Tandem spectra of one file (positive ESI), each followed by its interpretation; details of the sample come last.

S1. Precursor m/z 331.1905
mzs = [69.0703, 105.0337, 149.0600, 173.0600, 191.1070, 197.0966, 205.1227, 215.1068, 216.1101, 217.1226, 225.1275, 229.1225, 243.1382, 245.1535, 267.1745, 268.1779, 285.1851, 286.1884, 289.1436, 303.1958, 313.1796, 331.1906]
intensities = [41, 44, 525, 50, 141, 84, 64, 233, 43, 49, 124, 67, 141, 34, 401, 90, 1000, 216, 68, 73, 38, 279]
ann = ["", "", "C9H9O2+", "C11H9O2+", "C12H15O2+", "C14H13O+", "C13H17O2+", "C14H15O2+", "", "C14H17O2+", "C16H17O+", "C15H17O2+", "C16H19O2+ (loss of C4H8O2)", "C16H21O2+ (loss of C4H6O2)", "C19H23O+ (loss of CH2O2 + H2O)", "", "C19H25O2+ (loss of CH2O2)", "", "C17H21O4+ (loss of C3H6)", "C19H27O3+ (loss of CO)", "C20H25O3+ (loss of H2O)", "precursor"]
Assignment: Tentative: carnosol (C20H26O4, [M+H]+), CC(C)c1cc2c(c(O)c1O)C13CCCC(C)(C)C1CC2OC3=O, or a close isomer. Eluted at 5.2 min.

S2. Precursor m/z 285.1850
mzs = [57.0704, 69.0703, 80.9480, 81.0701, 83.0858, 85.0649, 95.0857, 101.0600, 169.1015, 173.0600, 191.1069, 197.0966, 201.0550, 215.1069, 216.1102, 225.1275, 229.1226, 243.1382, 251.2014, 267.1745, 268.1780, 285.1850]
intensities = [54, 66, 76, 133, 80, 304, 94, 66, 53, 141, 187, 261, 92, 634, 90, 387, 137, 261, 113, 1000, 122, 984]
ann = ["C4H9+", "C5H9+", "", "C6H9+", "C6H11+", "C5H9O+", "C7H11+", "C5H9O2+", "C13H13+", "C11H9O2+", "C12H15O2+ (loss of C7H10)", "C14H13O+ (loss of C5H12O)", "", "C14H15O2+ (loss of C5H10)", "", "C16H17O+ (loss of C3H8O)", "C15H17O2+ (loss of C4H8)", "C16H19O2+ (loss of C3H6)", "", "C19H23O+ (loss of H2O)", "", "precursor"]
Assignment: Composition C19H25O2+; not identified further. Eluted at 5.2 min.

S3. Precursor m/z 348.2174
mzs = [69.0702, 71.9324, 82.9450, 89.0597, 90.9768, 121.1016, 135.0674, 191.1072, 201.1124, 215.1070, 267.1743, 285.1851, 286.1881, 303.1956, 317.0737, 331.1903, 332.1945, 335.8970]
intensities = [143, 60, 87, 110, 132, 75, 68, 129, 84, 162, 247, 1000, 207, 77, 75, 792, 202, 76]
ann = ["C5H9+", "", "", "", "", "C9H13+", "", "C12H15O2+", "C10H17O4+", "C14H15O2+", "C19H23O+ (loss of CH7NO3)", "C19H25O2+ (loss of CH5NO2)", "", "C19H27O3+ (loss of CH3NO)", "", "C20H27O4+ (loss of NH3)", "", ""]
Assignment: Composition C20H30NO4+; not identified further. Eluted at 5.2 min.

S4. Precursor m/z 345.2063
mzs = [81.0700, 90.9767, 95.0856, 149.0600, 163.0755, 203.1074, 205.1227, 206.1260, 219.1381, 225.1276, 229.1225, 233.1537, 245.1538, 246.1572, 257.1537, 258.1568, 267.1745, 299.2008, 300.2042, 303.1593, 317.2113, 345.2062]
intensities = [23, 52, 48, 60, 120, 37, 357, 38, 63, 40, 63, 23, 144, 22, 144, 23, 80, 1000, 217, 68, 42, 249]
ann = ["", "", "C7H11+", "C9H9O2+", "C10H11O2+", "", "C13H17O2+", "", "C14H19O2+", "", "C15H17O2+", "", "C16H21O2+", "", "C17H21O2+ (loss of C4H8O2)", "", "C19H23O+ (loss of C2H6O3)", "C20H27O2+ (loss of CH2O2)", "", "C18H23O4+ (loss of C3H6)", "C20H29O3+ (loss of CO)", "precursor"]
Assignment: Composition C21H29O4+; not identified further. Likely class: Prenol lipids. Eluted at 5.3 min.

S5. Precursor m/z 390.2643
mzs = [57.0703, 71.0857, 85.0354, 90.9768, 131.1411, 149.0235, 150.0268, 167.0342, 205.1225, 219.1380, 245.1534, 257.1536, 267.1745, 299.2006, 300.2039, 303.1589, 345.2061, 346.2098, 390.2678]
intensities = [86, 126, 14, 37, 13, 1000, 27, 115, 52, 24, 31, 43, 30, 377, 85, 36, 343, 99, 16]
ann = ["C4H9+", "C5H11+", "", "", "", "C8H5O3+", "", "C8H7O4+", "C13H17O2+", "", "", "C17H21O2+", "", "C20H27O2+ (loss of C3H9NO2)", "", "", "C21H29O4+ (loss of C2H7N)", "", "precursor"]
Assignment: Ion formula probably C23H36NO4+. Eluted at 5.3 min.

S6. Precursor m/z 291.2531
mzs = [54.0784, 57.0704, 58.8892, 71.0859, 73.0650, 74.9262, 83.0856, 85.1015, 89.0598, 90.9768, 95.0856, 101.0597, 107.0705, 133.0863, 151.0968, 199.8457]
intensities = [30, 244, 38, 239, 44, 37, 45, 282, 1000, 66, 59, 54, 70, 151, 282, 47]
ann = ["", "C4H9+", "", "C5H11+", "C4H9O+", "", "C6H11+", "C6H13+", "", "", "C7H11+", "C5H9O2+", "C4H11O3+", "", "C6H15O4+", ""]
Assignment: Composition C16H35O4+; not identified further. Likely class: Organooxygen compounds. Eluted at 5.4 min.

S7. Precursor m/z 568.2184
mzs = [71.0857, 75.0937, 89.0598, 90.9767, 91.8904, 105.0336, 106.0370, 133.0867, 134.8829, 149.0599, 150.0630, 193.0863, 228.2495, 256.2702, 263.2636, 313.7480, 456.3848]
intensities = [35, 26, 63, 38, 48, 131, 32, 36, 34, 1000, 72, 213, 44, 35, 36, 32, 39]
ann = ["", "", "C4H9O2+", "", "", "C7H5O+", "", "", "", "C9H9O2+", "", "C11H13O3+", "", "", "", "", ""]
Assignment: C30H34NO10+; most likely C30H30O10 as [M+NH4]+. No structure assigned. Eluted at 5.5 min.
Chance of each structure for C30H30O10 [M+NH4]+: O=C(OCCOCCOC(=O)c1ccccc1C(=O)OCCOCCOC(=O)c1ccccc1)c1ccccc1 (in silico) (19%) | not listed (81%)

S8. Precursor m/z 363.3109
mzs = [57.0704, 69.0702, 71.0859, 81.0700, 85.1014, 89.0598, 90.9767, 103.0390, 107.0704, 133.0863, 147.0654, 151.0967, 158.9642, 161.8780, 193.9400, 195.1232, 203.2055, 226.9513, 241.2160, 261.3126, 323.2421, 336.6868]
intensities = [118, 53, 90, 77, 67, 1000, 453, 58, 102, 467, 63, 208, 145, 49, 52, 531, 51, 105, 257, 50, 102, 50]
ann = ["C4H9+", "C5H9+", "C5H11+", "C6H9+", "C6H13+", "", "", "C4H7O3+", "C4H11O3+", "", "C6H11O4+", "C6H15O4+", "", "", "", "C8H19O5+", "", "", "", "", "", ""]
Assignment: C20H43O5+; most likely C20H42O5 as [M+H]+. No structure assigned. Eluted at 6.0 min.
Chance of each structure for C20H42O5 [M+H]+: 3,6,9,12-Tetraoxatetracosan-1-ol, CCCCCCCCCCCCOCCOCCOCCOCCO (30%) | 2-[2-[2-[2-(3-methylundecoxy)ethoxy]ethoxy]ethoxy]ethanol, CCCCCCCCC(C)CCOCCOCCOCCOCCO (3%) | 2-[2-[2-(2-dodecan-2-yloxyethoxy)ethoxy]ethoxy]ethanol, CCCCCCCCCCC(C)OCCOCCOCCOCCO (3%) | not listed (64%)

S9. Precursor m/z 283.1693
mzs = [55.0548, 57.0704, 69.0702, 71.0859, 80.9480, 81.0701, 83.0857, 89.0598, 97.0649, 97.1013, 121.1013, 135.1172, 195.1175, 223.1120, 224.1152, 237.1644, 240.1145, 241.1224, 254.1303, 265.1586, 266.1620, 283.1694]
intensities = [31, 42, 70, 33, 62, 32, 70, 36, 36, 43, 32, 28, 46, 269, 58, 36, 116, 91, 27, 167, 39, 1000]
ann = ["C4H7+", "C4H9+", "C5H9+", "C5H11+", "", "C6H9+", "C6H11+", "", "C6H9O+", "C7H13+", "C9H13+", "C10H15+", "C15H15+ (loss of C4H8O2)", "C16H15O+ (loss of C3H8O)", "", "C18H21+ (loss of CH2O2)", "C16H16O2+•", "C16H17O2+ (loss of C3H6)", "C17H18O2+•", "C19H21O+ (loss of H2O)", "", "precursor"]
Assignment: Composition C19H23O2+; not identified further. Eluted at 6.1 min.

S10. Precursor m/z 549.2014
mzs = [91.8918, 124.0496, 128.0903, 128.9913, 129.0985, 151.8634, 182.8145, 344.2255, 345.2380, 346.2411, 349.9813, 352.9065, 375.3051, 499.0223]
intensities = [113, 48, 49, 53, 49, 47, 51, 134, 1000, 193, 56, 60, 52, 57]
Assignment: Not annotated. Eluted at 6.1 min.

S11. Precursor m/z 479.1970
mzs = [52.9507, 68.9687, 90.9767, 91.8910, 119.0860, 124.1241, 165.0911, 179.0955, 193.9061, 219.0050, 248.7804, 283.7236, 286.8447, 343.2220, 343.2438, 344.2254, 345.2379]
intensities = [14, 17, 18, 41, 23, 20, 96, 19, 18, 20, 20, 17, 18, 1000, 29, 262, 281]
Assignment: Unknown. Eluted at 6.2 min.

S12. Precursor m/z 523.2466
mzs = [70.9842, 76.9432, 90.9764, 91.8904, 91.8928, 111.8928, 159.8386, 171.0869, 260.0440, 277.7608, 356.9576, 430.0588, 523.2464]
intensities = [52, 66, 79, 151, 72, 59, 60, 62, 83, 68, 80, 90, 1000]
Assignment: Unassigned. Eluted at 6.3 min.

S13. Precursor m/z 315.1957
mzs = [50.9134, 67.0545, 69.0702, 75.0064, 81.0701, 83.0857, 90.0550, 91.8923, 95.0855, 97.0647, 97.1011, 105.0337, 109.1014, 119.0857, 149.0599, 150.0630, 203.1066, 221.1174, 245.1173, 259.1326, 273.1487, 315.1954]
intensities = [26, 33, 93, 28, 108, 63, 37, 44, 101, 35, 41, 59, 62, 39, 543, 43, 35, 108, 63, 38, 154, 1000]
ann = ["", "C5H7+", "C5H9+", "", "C6H9+", "C6H11+", "", "", "C7H11+", "C6H9O+", "C7H13+", "C7H5O+", "C8H13+", "C9H11+", "C9H9O2+", "", "C13H15O2+", "C13H17O3+ (loss of C7H10)", "C15H17O3+ (loss of C5H10)", "C16H19O3+ (loss of C4H8)", "C17H21O3+ (loss of C3H6)", "precursor"]
Assignment: Composition C20H27O3+; not identified further. Eluted at 6.4 min.
Chance of each structure: Carnosic acid, CC(C)c1cc2c(c(O)c1O)C1(C(=O)O)CCCC(C)(C)C1CC2 as [M+H-H2O]+ (30%) | Jolkinolide A, CC1=C2C(=CC3C4(C)CCCC(C)(C)C4CCC34OC24)OC1=O as [M+H]+ (8%) | not listed (62%)

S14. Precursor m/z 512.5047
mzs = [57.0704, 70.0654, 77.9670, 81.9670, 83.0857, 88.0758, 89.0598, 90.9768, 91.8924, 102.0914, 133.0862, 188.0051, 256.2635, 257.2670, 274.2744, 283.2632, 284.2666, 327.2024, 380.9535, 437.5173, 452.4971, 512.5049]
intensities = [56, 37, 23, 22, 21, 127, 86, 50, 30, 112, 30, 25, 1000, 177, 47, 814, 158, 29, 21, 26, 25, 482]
ann = ["C4H9+", "", "", "", "", "C4H10NO+", "", "", "", "C5H12NO+", "", "", "C16H34NO+", "", "C16H36NO2+", "C18H35O2+", "", "", "", "", "", "precursor"]
Assignment: Composition C32H66NO3+; not identified further. Eluted at 6.8 min.

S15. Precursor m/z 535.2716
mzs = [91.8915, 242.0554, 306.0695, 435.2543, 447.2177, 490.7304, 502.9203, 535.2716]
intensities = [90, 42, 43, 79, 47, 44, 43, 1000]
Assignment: No annotation. Eluted at 7.1 min.

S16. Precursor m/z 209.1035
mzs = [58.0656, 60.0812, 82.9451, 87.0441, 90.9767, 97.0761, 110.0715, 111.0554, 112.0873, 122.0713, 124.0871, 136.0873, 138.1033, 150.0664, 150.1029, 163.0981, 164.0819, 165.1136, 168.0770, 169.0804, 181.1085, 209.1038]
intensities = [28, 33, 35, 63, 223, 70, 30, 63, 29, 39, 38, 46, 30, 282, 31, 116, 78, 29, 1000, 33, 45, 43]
ann = ["", "", "", "C4H7O2+", "", "C5H9N2+", "", "C5H7N2O+ (loss of C4H6N2O)", "", "", "", "C7H10N3+ (loss of C2H3NO2)", "", "C7H8N3O+ (loss of C2H5NO)", "", "C8H11N4+ (loss of CH2O2)", "C8H10N3O+ (loss of CH3NO)", "", "C7H10N3O2+ (loss of C2H3N)", "", "C8H13N4O+ (loss of CO)", "precursor"]
Assignment: Composition C9H13N4O2+; not identified further. Eluted at 7.2 min.

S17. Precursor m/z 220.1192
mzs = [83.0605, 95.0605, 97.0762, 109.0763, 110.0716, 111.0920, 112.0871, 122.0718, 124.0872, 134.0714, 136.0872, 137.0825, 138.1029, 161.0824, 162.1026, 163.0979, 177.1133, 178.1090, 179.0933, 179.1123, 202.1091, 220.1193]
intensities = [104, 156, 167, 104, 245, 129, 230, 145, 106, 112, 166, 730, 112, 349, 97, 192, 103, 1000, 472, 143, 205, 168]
ann = ["C4H7N2+", "C5H7N2+", "C5H9N2+", "C6H9N2+", "C5H8N3+", "C6H11N2+", "C5H10N3+", "C6H8N3+ (loss of C4H6N2O)", "C6H10N3+ (loss of C4H4N2O)", "C7H8N3+ (loss of C3H6N2O)", "C7H10N3+ (loss of C3H4N2O)", "C6H9N4+ (loss of C4H5NO)", "C7H12N3+ (loss of C3H2N2O)", "C8H9N4+ (loss of C2H5NO)", "C9H12N3+ (loss of CH2N2O)", "C8H11N4+ (loss of C2H3NO)", "", "C8H12N5+ (loss of C2H2O)", "C8H11N4O+ (loss of C2H3N)", "", "C10H12N5+ (loss of H2O)", "precursor"]
Assignment: Ion formula probably C10H14N5O+. Eluted at 7.7 min.

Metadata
Sample origin: Homo sapiens
MS platform: Q Exactive
Study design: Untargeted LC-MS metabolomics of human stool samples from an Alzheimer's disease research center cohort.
Material: stool
Project: U19 Stanford ADRC Samples
Accession: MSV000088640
